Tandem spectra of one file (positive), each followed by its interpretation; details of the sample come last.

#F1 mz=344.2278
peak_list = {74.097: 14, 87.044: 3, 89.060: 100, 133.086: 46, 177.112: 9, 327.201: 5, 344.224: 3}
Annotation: heptaethylene glycol, OCCOCCOCCOCCOCCOCCOCCO; C14H30O8, [M+NH4]+. No standard was run. Class: Organooxygen compounds. Observed at 153 s.
Peak formulas, by exact mass: 89.060: C4H9O2+ from *CCOCCO; 133.086: C6H13O3+ from *CCOCCOCCO; 177.112: C8H17O4+ from *CCOCCOCCOCCO
Possible structures for C14H30O8 [M+NH4]+ (probability): heptaethylene glycol, OCCOCCOCCOCCOCCOCCOCCO 0.94; something else 0.06

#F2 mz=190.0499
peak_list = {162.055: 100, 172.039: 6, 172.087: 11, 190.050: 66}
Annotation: Likely formula C10H7NO3 ([M+H]+, ion C10H8NO3+). Observed at 155 s.
Peak formulas, by exact mass: 162.055: C9H8NO2+ (loss of CO); 172.039: C10H6NO2+ (loss of H2O); 190.050: C10H8NO3+ precursor
Possible structures for C10H7NO3 [M+H]+ (probability): Kynurenic acid, O=C(O)c1cc(=O)c2ccccc2[nH]1 0.21; 8-hydroxy-2-quinolinecarboxylic acid, O=C(O)c1ccc2cccc(O)c2n1 0.06; something else 0.73

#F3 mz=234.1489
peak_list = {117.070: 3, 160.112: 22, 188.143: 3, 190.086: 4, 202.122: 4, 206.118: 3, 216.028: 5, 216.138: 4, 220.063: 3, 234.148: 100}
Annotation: Composition C14H20NO2+; not identified further. Observed at 168 s.
Peak formulas, by exact mass: 117.070: C9H9+ (loss of C5H11NO2); 160.112: C11H14N+ (loss of C3H6O2); 188.143: C13H18N+ (loss of CH2O2); 190.086: C11H12NO2+ (loss of C3H8); 206.118: C12H16NO2+ (loss of C2H4); 216.138: C14H18NO+ (loss of H2O); 234.148: C14H20NO2+ precursor

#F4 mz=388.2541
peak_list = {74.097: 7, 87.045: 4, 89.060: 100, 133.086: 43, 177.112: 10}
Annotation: Octaethylene glycol, OCCOCCOCCOCCOCCOCCOCCOCCO; C16H34O9, [M+NH4]+. No standard was run. Class: Organooxygen compounds. Observed at 168 s.
Peak formulas, by exact mass: 87.045: C4H7O2+; 89.060: C4H9O2+ from *CCOCCO; 133.086: C6H13O3+ from *CCOCCOCCO; 177.112: C8H17O4+ from *CCOCCOCCOCCO
Possible structures for C16H34O9 [M+NH4]+ (probability): Octaethylene glycol, OCCOCCOCCOCCOCCOCCOCCOCCO 0.91; something else 0.09

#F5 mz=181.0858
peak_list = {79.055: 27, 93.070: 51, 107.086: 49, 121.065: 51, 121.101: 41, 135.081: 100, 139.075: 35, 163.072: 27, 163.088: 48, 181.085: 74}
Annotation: Composition C10H13O3+; not identified further. Observed at 182 s.
Peak formulas, by exact mass: 79.055: C6H7+ (loss of C4H6O3); 93.070: C7H9+ (loss of C3H4O3); 107.086: C8H11+ (loss of C2H2O3); 121.065: C8H9O+ (loss of C2H4O2); 135.081: C9H11O+ (loss of CH2O2); 139.075: C8H11O2+ (loss of C2H2O); 181.085: C10H13O3+ precursor

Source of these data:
Source given for the study: environmental samples
Acquired on: Q Exactive HF
Preparation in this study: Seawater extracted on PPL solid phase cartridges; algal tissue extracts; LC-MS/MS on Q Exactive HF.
Extract: PPL solid phase extraction
Water position: Benthos
Setting: kelp forest site 2
Material: seawater dissolved organic matter
Data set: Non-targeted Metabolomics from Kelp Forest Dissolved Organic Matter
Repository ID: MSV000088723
